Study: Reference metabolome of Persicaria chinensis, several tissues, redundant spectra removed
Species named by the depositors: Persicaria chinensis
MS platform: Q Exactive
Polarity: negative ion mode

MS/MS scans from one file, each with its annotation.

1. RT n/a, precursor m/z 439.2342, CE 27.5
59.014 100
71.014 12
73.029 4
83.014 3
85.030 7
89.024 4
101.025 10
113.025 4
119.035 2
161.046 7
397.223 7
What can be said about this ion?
Likely formula C23H36O8 ([M-H]-, ion C23H35O8-). Class: Prenol lipids.
Assigned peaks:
  397.223 C21H33O7-
  161.046 C6H9O5-
  101.025 C4H5O3-
  85.030 C4H5O2-
  71.014 C3H3O2-
  59.014 C2H3O2-

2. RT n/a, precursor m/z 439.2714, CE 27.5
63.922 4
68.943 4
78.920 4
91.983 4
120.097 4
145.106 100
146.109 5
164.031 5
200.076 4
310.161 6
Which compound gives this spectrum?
No annotation.

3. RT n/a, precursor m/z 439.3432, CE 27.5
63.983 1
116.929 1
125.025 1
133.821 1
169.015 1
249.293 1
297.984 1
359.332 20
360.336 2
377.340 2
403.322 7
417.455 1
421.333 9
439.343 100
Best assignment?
The ion is C26H47O5-.
Assigned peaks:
  439.343 C26H47O5- (precursor)
  421.333 C26H45O4-
  403.322 C26H43O3-
  359.332 C25H43O-
  125.025 C6H5O3-

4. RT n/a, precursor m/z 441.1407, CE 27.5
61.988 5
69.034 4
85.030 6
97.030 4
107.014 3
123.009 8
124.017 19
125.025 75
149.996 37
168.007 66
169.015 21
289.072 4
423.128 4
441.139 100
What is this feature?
Likely formula C20H26O11 ([M-H]-, ion C20H25O11-).
Assigned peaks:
  441.139 C20H25O11- (precursor)
  289.072 C15H13O6-
  169.015 C7H5O5-
  168.007 C7H4O5-•
  125.025 C6H5O3-
  124.017 C6H4O3-•
  97.030 C5H5O2-
  85.030 C4H5O2-
  69.034 C4H5O-

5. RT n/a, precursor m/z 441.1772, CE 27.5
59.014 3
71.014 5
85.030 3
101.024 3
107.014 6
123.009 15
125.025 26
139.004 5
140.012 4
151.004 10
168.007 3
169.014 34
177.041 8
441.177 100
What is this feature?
Likely formula C21H30O10 ([M-H]-, ion C21H29O10-).
Assigned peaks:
  441.177 C21H29O10- (precursor)
  177.041 C6H9O6-
  169.014 C7H5O5-
  140.012 C6H4O4-•
  125.025 C6H5O3-
  101.024 C4H5O3-
  85.030 C4H5O2-
  71.014 C3H3O2-
  59.014 C2H3O2-

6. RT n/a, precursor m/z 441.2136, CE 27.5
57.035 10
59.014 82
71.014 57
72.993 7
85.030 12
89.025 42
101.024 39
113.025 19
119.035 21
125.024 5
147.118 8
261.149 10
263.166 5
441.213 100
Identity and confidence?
Likely formula C22H34O9 ([M-H]-, ion C22H33O9-).
Assigned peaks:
  441.213 C22H33O9- (precursor)
  263.166 C16H23O3-
  147.118 C11H15-
  125.024 C6H5O3-
  119.035 C4H7O4-
  113.025 C5H5O3-
  101.024 C4H5O3-
  89.025 C3H5O3-
  85.030 C4H5O2-
  72.993 C2HO3-
  71.014 C3H3O2-
  59.014 C2H3O2-
  57.035 C3H5O-

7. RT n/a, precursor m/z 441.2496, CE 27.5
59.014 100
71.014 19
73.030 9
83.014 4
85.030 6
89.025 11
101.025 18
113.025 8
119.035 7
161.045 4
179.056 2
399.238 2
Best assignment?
Likely formula C23H38O8 ([M-H]-, ion C23H37O8-).
Assigned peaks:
  161.045 C6H9O5-
  119.035 C4H7O4-
  113.025 C5H5O3-
  101.025 C4H5O3-
  89.025 C3H5O3-
  85.030 C4H5O2-
  83.014 C4H3O2-
  73.030 C3H5O2-
  71.014 C3H3O2-
  59.014 C2H3O2-

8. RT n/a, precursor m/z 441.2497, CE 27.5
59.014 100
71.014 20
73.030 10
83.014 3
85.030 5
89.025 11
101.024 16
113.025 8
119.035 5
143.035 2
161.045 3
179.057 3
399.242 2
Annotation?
The ion is C23H37O8-.
Assigned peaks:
  119.035 C4H7O4-
  113.025 C5H5O3-
  101.024 C4H5O3-
  89.025 C3H5O3-
  85.030 C4H5O2-
  73.030 C3H5O2-
  71.014 C3H3O2-
  59.014 C2H3O2-
